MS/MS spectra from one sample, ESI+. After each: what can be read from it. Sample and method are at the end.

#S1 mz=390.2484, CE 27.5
81.0707(5) C6H9+, 93.0702(5) C7H9+, 95.0862(9) C7H11+, 105.0704(6) C8H9+, 107.0860(8) C8H11+, 119.0859(18) C9H11+, 133.1013(100) C10H13+, 135.1169(21) C10H15+, 137.0599(14) C8H9O2+, 138.0633(10), 167.0703(5) C9H11O3+, 172.0390(5) C10H6NO2+, 173.0432(5), 175.1483(73) C13H19+, 193.1589(53) C13H21O+, 204.0651(8) C11H10NO3+, 205.0690(10), 301.1018(8)
ID: Likely formula C19H32O7 ([M+NH4]+, ion C19H36NO7+). Class: Prenol lipids. (p = 0.94).

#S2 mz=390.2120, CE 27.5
81.0706(19) C6H9+, 85.0290(16) C4H5O2+, 91.0549(19) C7H7+, 93.0704(25) C7H9+, 105.0702(16) C8H9+, 107.0859(41) C8H11+, 109.0650(16) C7H9O+, 123.1172(21) C9H15+, 133.1010(25) C10H13+, 149.0960(36) C10H13O+, 151.1118(31) C10H15O+, 174.1278(18) C12H16N+, 192.1381(68) C12H18NO+, 204.0869(38) C8H14NO5+, 210.1488(100) C12H20NO2+, 222.0972(34) C8H16NO6+, 372.2016(52) C18H30NO7+, 390.2101(21) precursor
ID: Composition C18H32NO8+; not identified further. (p = 0.99).

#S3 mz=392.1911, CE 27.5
58.0660(71), 70.0729(6), 85.0291(9) C4H5O2+, 103.0545(4) C8H7+, 107.0496(34) C7H7O+, 135.0806(10) C9H11O+, 163.0754(30) C10H11O2+, 167.0703(73) C9H11O3+, 195.1017(40) C11H15O3+, 213.1121(100) C11H17O4+, 216.0887(7), 300.1085(4), 341.1615(12), 342.1694(15)
ID: Composition C17H30NO9+; not identified further. (p = 1.00).

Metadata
Organism listed for the study: Michelia maudiae
MS platform: Q Exactive
Dataset: Reference metabolome of Michelia maudiae, several tissues, redundant spectra removed
